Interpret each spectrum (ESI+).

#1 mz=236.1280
70.0654 | 2.6 = C4H8N+; 87.0678 | 2.8; 91.0539 | 7.1; 105.0699 | 6.6 = C8H9+; 119.0727 | 21.6; 120.0806 | 6.0 = C8H10N+; 131.0492 | 2.9 = C9H7O+; 132.0806 | 6.0 = C9H10N+; 137.1070 | 10.3; 172.1118 | 12.7 = C12H14N+ (loss of CH2O2 + H2O); 190.1224 | 100.0 = C12H16NO+ (loss of CH2O2); 191.1261 | 2.9; 236.1262 | 16.8 = C13H18NO3+ precursor
Annotation?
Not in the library, but it fragments like a known compound (O=C(O)C(Cc1ccccc1)NCC(O)C(O)CO) offset by -34.0055 = -H2O2. Formula C13H17NO3, [M+H]+. Treat the relationship as a lead only. Retention time: 0.9 min.

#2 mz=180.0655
98.9283 | 3.2; 106.0654 | 19.1 = C7H8N+ (loss of C2H2O3); 114.0724 | 3.3; 130.8931 | 3.7; 134.0598 | 42.7 = C8H8NO+ (loss of CH2O2); 141.9440 | 3.5; 152.0717 | 6.4; 180.0655 | 100.0 = C9H10NO3+ precursor
Identity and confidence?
Likely formula C9H9NO3 ([M+H]+, ion C9H10NO3+). Retention time: 1.7 min.

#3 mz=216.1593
69.0704 | 3.5; 70.0652 | 4.0; 84.0809 | 11.1 = C5H10N+; 86.0964 | 13.9 = C5H12N+; 96.0443 | 4.5 = C5H6NO+; 96.0810 | 2.4; 98.9282 | 2.4; 99.9598 | 2.2; 100.0759 | 4.0; 102.0914 | 2.9; 121.0647 | 19.6 = C8H9O+ (loss of C3H13NO2); 142.0495 | 2.9; 152.0705 | 12.1; 152.1436 | 3.5; 170.0817 | 2.6; 170.1537 | 100.0 = C10H20NO+ (loss of CH2O2); 198.1486 | 2.9; 216.1586 | 21.6 = C11H22NO3+ precursor
What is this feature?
Likely formula C11H21NO3 ([M+H]+, ion C11H22NO3+). Class: Carboxylic acids and derivatives. Retention time: 0.8 min.
Ranked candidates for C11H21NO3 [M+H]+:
  CCC(C)C(NC(C)CC(C)=O)C(=O)O (0.11)
  O=C(O)C1(NCCCCCO)CCCC1 (in silico) (0.07)
  none of these (0.82)

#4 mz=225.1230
64.9985 | 5.0; 84.0445 | 47.0 = C4H6NO+; 84.0806 | 5.3 = C5H10N+; 86.0964 | 100.0 = C5H12N+; 101.0595 | 7.7 = C5H9O2+; 112.0393 | 23.0 = C5H6NO2+; 126.0549 | 10.3 = C6H8NO2+ (loss of C5H9NO); 134.0963 | 12.8 = C9H12N+ (loss of C2H5NO3); 141.0661 | 6.4 = C6H9N2O2+ (loss of C5H8O); 197.1283 | 23.5 = C10H17N2O2+ (loss of CO); 225.1235 | 11.7 = C11H17N2O3+ precursor
Which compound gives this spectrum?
Ion formula C11H17N2O3+; adduct and structure open. Retention time: 1.9 min.

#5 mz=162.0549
84.9596 | 1.0; 106.0648 | 0.7 = C7H8N+ (loss of C2O2); 116.0493 | 7.2 = C8H6N+ (loss of CH2O2); 134.0599 | 10.5 = C8H8NO+ (loss of CO); 144.0442 | 10.5 = C9H6NO+ (loss of H2O); 162.0548 | 100.0 = C9H8NO2+ precursor
Which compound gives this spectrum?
Likely formula C9H7NO2 ([M+H]+, ion C9H8NO2+). Class: Quinolines and derivatives. Retention time: 1.6 min.

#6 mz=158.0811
70.0654 | 18.8 = C4H8N+ (loss of C3H4O3); 71.0493 | 64.0 = C4H7O+ (loss of C3H5NO2); 84.0448 | 4.7 = C4H6NO+ (loss of C3H6O2); 84.0811 | 3.2; 86.0966 | 9.0 = C5H12N+ (loss of C2O3); 88.0393 | 9.2 = C3H6NO2+ (loss of C4H6O); 88.0760 | 5.1 = C4H10NO+ (loss of C3H2O2); 94.0654 | 4.9 = C6H8N+ (loss of CH2O2 + H2O); 96.0811 | 3.5; 97.0079 | 5.2; 98.0601 | 3.4; 106.9922 | 5.2; 109.0763 | 4.6; 112.0755 | 100.0 = C6H10NO+ (loss of CH2O2); 112.1118 | 9.3; 113.0713 | 3.4; 114.0551 | 3.4; 125.0023 | 10.7; 140.0706 | 8.5 = C7H10NO2+ (loss of H2O); 158.0817 | 50.5 = C7H12NO3+ precursor
Best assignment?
Likely formula C7H11NO3 ([M+H]+, ion C7H12NO3+). Retention time: 0.6 min.

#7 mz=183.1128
56.9652 | 2.6; 82.0650 | 3.4 = C5H8N+; 83.0000 | 2.8; 123.0442 | 3.2 = C7H7O2+ (loss of C2H8N2); 123.0915 | 45.4 = C7H11N2+ (loss of C2H4O2); 135.0914 | 20.2 = C8H11N2+ (loss of CH4O2); 136.0755 | 16.1 = C8H10NO+ (loss of CH5NO); 138.0549 | 5.3 = C7H8NO2+ (loss of C2H7N); 138.0918 | 5.5 = C8H12NO+ (loss of CH3NO); 139.0863 | 13.7 = C7H11N2O+ (loss of C2H4O); 141.0172 | 3.6; 165.0544 | 3.2; 165.1022 | 76.7 = C9H13N2O+ (loss of H2O); 165.1390 | 16.5; 183.1129 | 100.0 = C9H15N2O2+ precursor
Identity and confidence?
Ion formula C9H15N2O2+; adduct and structure open. Retention time: 1.0 min.

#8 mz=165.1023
52.9425 | 1.3; 67.0541 | 1.4; 77.9783 | 1.4; 80.0494 | 1.6 = C5H6N+ (loss of C4H7NO); 91.0541 | 15.1 = C7H7+ (loss of C2H6N2O); 92.0575 | 1.9; 95.0495 | 1.5 = C6H7O+ (loss of C3H6N2); 105.0699 | 1.5 = C8H9+ (loss of CH4N2O); 118.0649 | 2.0 = C8H8N+ (loss of CH5NO); 119.0854 | 5.7; 120.0807 | 35.3 = C8H10N+ (loss of CH3NO); 123.0439 | 7.6; 123.0806 | 1.8 = C8H11O+ (loss of CH2N2); 123.0913 | 1.8 = C7H11N2+ (loss of C2H2O); 129.0699 | 11.8; 135.0910 | 1.9 = C8H11N2+ (loss of CH2O); 136.0992 | 7.9 = C8H12N2+•; 137.0700 | 1.7 = C7H9N2O+ (loss of C2H4); 137.0973 | 1.7; 138.0543 | 2.3; 139.0862 | 10.1 = C7H11N2O+ (loss of C2H2); 142.9669 | 18.1; 146.0958 | 3.7; 147.0804 | 14.1; 147.0910 | 3.6 = C9H11N2+ (loss of H2O); 148.0837 | 1.8; 148.1120 | 6.0; 165.1021 | 100.0 = C9H13N2O+ precursor
Identity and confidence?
Ion formula C9H13N2O+; adduct and structure open. Retention time: 0.8 min.
Ranked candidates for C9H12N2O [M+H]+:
  NC(=O)C(N)Cc1ccccc1 (0.35)
  none of these (0.65)

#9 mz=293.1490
70.0653 | 5.3 = C4H8N+; 114.0667 | 3.6; 144.0807 | 100.0 = C10H10N+; 145.0844 | 4.3; 156.0800 | 4.9 = C11H10N+; 185.1073 | 24.9 = C12H13N2+; 188.0703 | 7.6 = C11H10NO2+; 275.1384 | 10.0 = C15H19N2O3+ (loss of H2O); 293.1499 | 19.1 = C15H21N2O4+ precursor
Best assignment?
Likely formula C15H20N2O4 ([M+H]+, ion C15H21N2O4+). Retention time: 1.6 min.
Ranked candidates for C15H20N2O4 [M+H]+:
  2-[2-(1H-indol-3-yl)ethylamino]oxane-3,4,5-triol, OC1COC(NCCc2c[nH]c3ccccc23)C(O)C1O (0.08)
  OCC(O)C(O)C(O)C1NCCc2c1[nH]c1ccccc21 (in silico) (0.08)
  none of these (0.84)

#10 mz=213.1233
55.0546 | 2.2; 69.0703 | 4.9 = C5H9+; 70.0653 | 62.8 = C4H8N+; 72.0810 | 68.1 = C4H10N+; 84.0445 | 2.1; 84.0808 | 5.1 = C5H10N+; 86.0964 | 100.0 = C5H12N+; 114.0547 | 2.5; 116.0708 | 15.2 = C5H10NO2+ (loss of C5H7NO); 123.0918 | 9.7 = C7H11N2+ (loss of C3H6O3); 126.0543 | 2.0; 135.0914 | 13.5 = C8H11N2+ (loss of C2H6O3); 149.1073 | 8.4 = C9H13N2+ (loss of CH2O2 + H2O); 151.0866 | 2.4; 151.1234 | 2.3; 167.1178 | 8.2 = C9H15N2O+ (loss of CH2O2); 168.0653 | 2.5; 177.1018 | 25.1 = C10H13N2O+ (loss of 2 H2O); 184.0967 | 51.4 = C9H14NO3+ (loss of CH3N); 185.1002 | 17.2; 185.1643 | 13.9; 195.1121 | 11.1 = C10H15N2O2+ (loss of H2O); 195.1493 | 8.2; 213.1231 | 58.2 = C10H17N2O3+ precursor
What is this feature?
Ion formula C10H17N2O3+; adduct and structure open. Retention time: 0.6 min.

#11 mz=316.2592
54.0814 | 5.5; 70.0654 | 8.6 = C4H8N+; 72.0810 | 56.6 = C4H10N+; 84.0813 | 14.1 = C5H10N+; 86.0966 | 8.5 = C5H12N+; 133.1538 | 7.7; 164.0703 | 10.6 = C9H10NO2+; 228.1588 | 100.0 = C12H22NO3+ (loss of C4H12N2); 299.2336 | 44.3 = C16H31N2O3+ (loss of NH3); 316.2604 | 52.8 = C16H34N3O3+ precursor
What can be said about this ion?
Likely formula C16H33N3O3 ([M+H]+, ion C16H34N3O3+). Retention time: 1.0 min.
Ranked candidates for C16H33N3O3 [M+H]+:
  NCCCCNCCCNC(=O)CCCCCCCC(=O)O (in silico) (0.14)
  NCCCNCCCCNC(=O)CCCCCCCC(=O)O (in silico) (0.06)
  none of these (0.80)

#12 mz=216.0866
56.0500 | 5.5 = C3H6N+; 70.0654 | 18.1 = C4H8N+; 71.0494 | 11.5 = C4H7O+; 72.0447 | 2.0; 72.0810 | 37.0 = C4H10N+; 84.0444 | 15.3 = C4H6NO+; 84.0809 | 11.4 = C5H10N+; 86.0964 | 13.5 = C5H12N+; 88.0760 | 8.2 = C4H10NO+; 98.0600 | 2.6; 100.0397 | 6.9 = C4H6NO2+; 100.0758 | 3.0; 102.0553 | 2.4; 108.0809 | 3.0; 110.0601 | 14.6 = C6H8NO+; 116.0705 | 63.4 = C5H10NO2+; 117.0742 | 6.0; 124.0756 | 28.2 = C7H10NO+ (loss of C2H4O4); 126.0911 | 22.6 = C7H12NO+ (loss of C2H2O4); 128.0342 | 10.5 = C5H6NO3+ (loss of C4H8O2); 132.1018 | 2.6; 152.0704 | 100.0 = C8H10NO2+ (loss of CH2O2 + H2O); 154.0864 | 5.6 = C8H12NO2+ (loss of CH2O3); 156.0481 | 2.1; 156.0661 | 6.4 = C7H10NO3+ (loss of C2H4O2); 169.1336 | 2.7; 170.0810 | 55.0 = C8H12NO3+ (loss of CH2O2); 170.1542 | 13.2; 180.0655 | 6.9 = C9H10NO3+ (loss of 2 H2O); 187.1433 | 2.3; 198.0584 | 16.7; 198.0765 | 47.8 = C9H12NO4+ (loss of H2O); 198.1127 | 5.5; 199.0552 | 2.8; 200.1284 | 8.6; 216.0873 | 7.8 = C9H14NO5+ precursor
Best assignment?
Likely formula C9H13NO5 ([M+H]+, ion C9H14NO5+). Class: Carboxylic acids and derivatives. Retention time: 0.6 min.

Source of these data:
Species: Mus musculus
MS platform: Q Exactive
Sample metadata: treatment: BBS (control); material: stool; sleep: ad libitum; time: pre sleep deprivation; strain: C57BL/6N; latitude and longitude as deposited: 42.06 N, 87.67 W; method: C18 reverse phase, positive mode, Q Exactive; extract: methanol-water (1:1)
Project: ONR Primary - Stool
MassIVE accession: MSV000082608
